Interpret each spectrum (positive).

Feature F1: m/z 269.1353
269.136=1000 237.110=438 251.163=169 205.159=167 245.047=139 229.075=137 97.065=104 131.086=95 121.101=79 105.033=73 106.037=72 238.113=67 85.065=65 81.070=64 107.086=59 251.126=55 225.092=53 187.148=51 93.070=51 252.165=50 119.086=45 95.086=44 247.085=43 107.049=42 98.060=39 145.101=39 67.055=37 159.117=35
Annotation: Likely formula C12H22O5 ([M+Na]+, ion C12H22NaO5+). Estimated probability 0.98. RT 3.0 min.
Assigned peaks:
- m/z 67.055 C5H7+
- m/z 81.070 C6H9+
- m/z 85.065 C5H9O+
- m/z 93.070 C7H9+
- m/z 95.086 C7H11+
- m/z 97.065 C6H9O+
- m/z 105.033 C7H5O+
- m/z 107.049 C7H7O+
- m/z 107.086 C8H11+
- m/z 119.086 C9H11+
- m/z 121.101 C9H13+
- m/z 131.086 C10H11+
- m/z 145.101 C11H13+
- m/z 237.110 C11H18NaO4+ (CH4O lost)
- m/z 251.126 C12H20NaO4+ (H2O lost)
- m/z 269.136 C12H22NaO5+ precursor

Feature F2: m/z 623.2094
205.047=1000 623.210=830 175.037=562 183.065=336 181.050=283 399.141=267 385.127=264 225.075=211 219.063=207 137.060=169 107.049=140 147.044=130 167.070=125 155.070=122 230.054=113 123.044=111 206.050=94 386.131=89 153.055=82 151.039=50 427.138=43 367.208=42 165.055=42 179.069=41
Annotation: Likely formula C31H36O12 ([M+Na]+, ion C31H36NaO12+). Estimated probability 0.99. RT 3.0 min.
Assigned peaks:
- m/z 107.049 C7H7O+
- m/z 123.044 C7H7O2+
- m/z 137.060 C8H9O2+
- m/z 147.044 C9H7O2+
- m/z 151.039 C8H7O3+
- m/z 153.055 C8H9O3+
- m/z 155.070 C8H11O3+
- m/z 165.055 C9H9O3+
- m/z 167.070 C9H11O3+
- m/z 175.037 C8H8NaO3+
- m/z 179.069 C10H11O3+
- m/z 181.050 C9H9O4+
- m/z 183.065 C9H11O4+
- m/z 205.047 C9H10NaO4+
- m/z 219.063 C10H12NaO4+
- m/z 225.075 C11H13O5+
- m/z 230.054 C11H11NaO4+•
- m/z 623.210 C31H36NaO12+ precursor

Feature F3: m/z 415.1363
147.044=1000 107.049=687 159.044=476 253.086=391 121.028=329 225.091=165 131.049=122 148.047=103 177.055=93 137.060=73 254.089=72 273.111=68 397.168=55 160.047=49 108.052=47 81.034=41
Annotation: Ion formula C22H23O8+; adduct and structure open. Estimated probability 0.98. RT 3.0 min.
Assigned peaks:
- m/z 81.034 C5H5O+
- m/z 107.049 C7H7O+
- m/z 121.028 C7H5O2+
- m/z 131.049 C9H7O+
- m/z 137.060 C8H9O2+
- m/z 147.044 C9H7O2+
- m/z 159.044 C10H7O2+
- m/z 177.055 C10H9O3+
- m/z 225.091 C15H13O2+
- m/z 253.086 C16H13O3+
- m/z 273.111 C16H17O4+

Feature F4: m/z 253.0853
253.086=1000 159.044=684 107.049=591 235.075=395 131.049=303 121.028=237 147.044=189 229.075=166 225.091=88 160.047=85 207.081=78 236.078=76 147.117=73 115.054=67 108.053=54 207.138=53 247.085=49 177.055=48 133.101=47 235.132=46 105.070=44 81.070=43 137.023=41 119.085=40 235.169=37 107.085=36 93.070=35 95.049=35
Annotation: Ion formula C16H13O3+; adduct and structure open. Estimated probability 1.00. RT 3.0 min.
Assigned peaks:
- m/z 95.049 C6H7O+
- m/z 105.070 C8H9+
- m/z 107.049 C7H7O+
- m/z 115.054 C9H7+
- m/z 121.028 C7H5O2+
- m/z 131.049 C9H7O+
- m/z 137.023 C7H5O3+
- m/z 147.044 C9H7O2+
- m/z 159.044 C10H7O2+ (C6H6O lost)
- m/z 177.055 C10H9O3+ (C6H4 lost)
- m/z 207.081 C15H11O+ (CH2O2 lost)
- m/z 225.091 C15H13O2+ (CO lost)
- m/z 235.075 C16H11O2+ (H2O lost)
- m/z 253.086 C16H13O3+ precursor

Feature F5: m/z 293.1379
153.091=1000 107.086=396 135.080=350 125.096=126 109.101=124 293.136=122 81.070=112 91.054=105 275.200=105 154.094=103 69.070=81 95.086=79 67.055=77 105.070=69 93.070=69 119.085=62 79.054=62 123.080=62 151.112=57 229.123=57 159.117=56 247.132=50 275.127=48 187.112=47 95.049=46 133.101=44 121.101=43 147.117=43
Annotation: Best ion formula, uncertain: C16H21O5+. Estimated probability 0.80. RT 3.0 min.
Assigned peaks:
- m/z 67.055 C5H7+
- m/z 69.070 C5H9+
- m/z 79.054 C6H7+
- m/z 81.070 C6H9+
- m/z 91.054 C7H7+
- m/z 93.070 C7H9+
- m/z 95.049 C6H7O+
- m/z 95.086 C7H11+
- m/z 105.070 C8H9+
- m/z 107.086 C8H11+
- m/z 109.101 C8H13+
- m/z 119.085 C9H11+
- m/z 121.101 C9H13+
- m/z 123.080 C8H11O+
- m/z 125.096 C8H13O+
- m/z 133.101 C10H13+
- m/z 135.080 C9H11O+
- m/z 147.117 C11H15+
- m/z 151.112 C10H15O+
- m/z 153.091 C9H13O2+
- m/z 159.117 C12H15+
- m/z 187.112 C13H15O+
- m/z 229.123 C15H17O2+ (CH2O2 + H2O lost)
- m/z 247.132 C15H19O3+ (CH2O2 lost)
- m/z 275.127 C16H19O4+ (H2O lost)
- m/z 293.136 C16H21O5+ precursor

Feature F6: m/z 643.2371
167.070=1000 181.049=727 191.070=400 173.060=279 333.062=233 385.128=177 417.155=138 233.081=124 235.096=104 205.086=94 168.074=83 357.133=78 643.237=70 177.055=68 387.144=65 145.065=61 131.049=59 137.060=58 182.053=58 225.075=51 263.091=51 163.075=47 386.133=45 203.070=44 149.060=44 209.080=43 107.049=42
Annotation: Likely formula C33H38O13 ([M+H]+, ion C33H39O13+). Class: Furanoid lignans. Estimated probability 0.87. RT 3.0 min.
Assigned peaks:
- m/z 107.049 C7H7O+
- m/z 131.049 C9H7O+
- m/z 137.060 C8H9O2+
- m/z 145.065 C10H9O+
- m/z 149.060 C9H9O2+
- m/z 163.075 C10H11O2+
- m/z 167.070 C9H11O3+
- m/z 173.060 C11H9O2+
- m/z 177.055 C10H9O3+
- m/z 181.049 C9H9O4+
- m/z 191.070 C11H11O3+
- m/z 203.070 C12H11O3+
- m/z 205.086 C12H13O3+
- m/z 209.080 C11H13O4+
- m/z 225.075 C11H13O5+
- m/z 233.081 C13H13O4+
- m/z 235.096 C13H15O4+
- m/z 263.091 C14H15O5+
- m/z 333.062 C16H13O8+
- m/z 357.133 C20H21O6+
- m/z 385.128 C21H21O7+
- m/z 387.144 C21H23O7+
- m/z 417.155 C22H25O8+
- m/z 643.237 C33H39O13+ precursor

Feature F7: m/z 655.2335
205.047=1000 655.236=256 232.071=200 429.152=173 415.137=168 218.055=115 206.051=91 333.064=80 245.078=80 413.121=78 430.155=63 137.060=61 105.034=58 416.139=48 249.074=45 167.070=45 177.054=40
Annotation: Likely formula C32H40O13 ([M+Na]+, ion C32H40NaO13+). Estimated probability 0.95. RT 3.0 min.
Assigned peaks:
- m/z 105.034 C7H5O+
- m/z 137.060 C8H9O2+
- m/z 167.070 C9H11O3+
- m/z 177.054 C10H9O3+
- m/z 205.047 C9H10NaO4+
- m/z 218.055 C10H11NaO4+•
- m/z 232.071 C11H13NaO4+•
- m/z 245.078 C12H14NaO4+
- m/z 249.074 C11H14NaO5+
- m/z 655.236 C32H40NaO13+ precursor
Structure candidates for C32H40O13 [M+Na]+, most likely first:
- 8% COc1cc(C(O)C(CO)Oc2c(OC)cc(C(O)C(CO)Oc3c(OC)cc(C=CCO)cc3OC)cc2OC)ccc1O (in silico)
- 3% COc1cc(C(O)C(CO)Oc2c(OC)cc(C=CCO)cc2OC)ccc1OC(CO)C(O)c1cc(OC)c(O)c(OC)c1 (in silico)
- 89% none of these

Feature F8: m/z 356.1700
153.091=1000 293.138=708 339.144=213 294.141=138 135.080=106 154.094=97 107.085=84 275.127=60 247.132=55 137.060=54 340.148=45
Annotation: Likely formula C17H22O7 ([M+NH4]+, ion C17H26NO7+). Estimated probability 0.98. RT 3.1 min.
Assigned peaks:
- m/z 107.085 C8H11+
- m/z 135.080 C9H11O+
- m/z 137.060 C8H9O2+
- m/z 153.091 C9H13O2+
- m/z 247.132 C15H19O3+
- m/z 275.127 C16H19O4+ (CH7NO3 lost)
- m/z 293.138 C16H21O5+ (CH5NO2 lost)
- m/z 339.144 C17H23O7+ (NH3 lost)

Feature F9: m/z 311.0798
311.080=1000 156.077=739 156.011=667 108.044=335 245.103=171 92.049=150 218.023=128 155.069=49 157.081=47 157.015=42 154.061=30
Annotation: Neutral formula C12H14N4O4S ([M+H]+); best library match Sulfadimethoxine, SMILES COc1cc(NS(=O)(=O)c2ccc(N)cc2)nc(OC)n1. Ambiguous: Sulfadoxine (COc1ncnc(NS(=O)(=O)c2ccc(N)cc2)c1OC) fits too. RT 3.1 min.
Assigned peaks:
- m/z 92.049 C6H6N+
- m/z 108.044 C6H6NO+
- m/z 154.061 C6H8N3O2+
- m/z 156.011 C6H6NO2S+
- m/z 156.077 C6H10N3O2+
- m/z 218.023 C6H8N3O4S+ (C6H7N lost)
- m/z 245.103 C12H13N4O2+ (H2O2S lost)
- m/z 311.080 C12H15N4O4S+ precursor

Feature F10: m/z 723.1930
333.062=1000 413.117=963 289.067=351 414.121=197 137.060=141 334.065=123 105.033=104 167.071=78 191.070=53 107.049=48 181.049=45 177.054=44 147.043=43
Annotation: No annotation. RT 3.1 min.

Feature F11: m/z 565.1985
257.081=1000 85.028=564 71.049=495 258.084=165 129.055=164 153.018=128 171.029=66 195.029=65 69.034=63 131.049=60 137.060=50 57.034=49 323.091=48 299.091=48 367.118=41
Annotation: No confident match or formula. RT 3.1 min.

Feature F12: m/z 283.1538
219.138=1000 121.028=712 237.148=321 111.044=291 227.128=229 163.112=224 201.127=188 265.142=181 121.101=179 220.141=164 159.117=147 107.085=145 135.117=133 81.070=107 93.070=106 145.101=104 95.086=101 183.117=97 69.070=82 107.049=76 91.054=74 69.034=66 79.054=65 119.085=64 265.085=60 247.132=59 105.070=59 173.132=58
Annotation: Ion formula C15H23O5+; adduct and structure open. Estimated probability 1.00. RT 3.1 min.
Assigned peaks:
- m/z 69.034 C4H5O+
- m/z 69.070 C5H9+
- m/z 79.054 C6H7+
- m/z 81.070 C6H9+
- m/z 91.054 C7H7+
- m/z 93.070 C7H9+
- m/z 95.086 C7H11+
- m/z 105.070 C8H9+
- m/z 107.049 C7H7O+
- m/z 107.085 C8H11+
- m/z 111.044 C6H7O2+
- m/z 119.085 C9H11+
- m/z 121.028 C7H5O2+
- m/z 121.101 C9H13+
- m/z 135.117 C10H15+
- m/z 145.101 C11H13+
- m/z 159.117 C12H15+
- m/z 163.112 C11H15O+
- m/z 173.132 C13H17+
- m/z 183.117 C14H15+
- m/z 201.127 C14H17O+ (CH6O4 lost)
- m/z 219.138 C14H19O2+ (CH2O2 + H2O lost)
- m/z 227.128 C12H19O4+ (C3H4O lost)
- m/z 237.148 C14H21O3+ (CH2O2 lost)
- m/z 247.132 C15H19O3+ (2 H2O lost)
- m/z 265.142 C15H21O4+ (H2O lost)

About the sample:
Organism: Mus musculus
Instrument: Q Exactive
Preparation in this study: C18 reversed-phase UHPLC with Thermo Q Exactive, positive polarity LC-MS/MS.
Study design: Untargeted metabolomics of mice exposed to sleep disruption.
Sample: strain: C57BL/6N; treatment: sleep disruption (group not specified); method: C18 reversed-phase UHPLC, positive mode, Q Exactive
Data set: ONR MouseStudy
Accession: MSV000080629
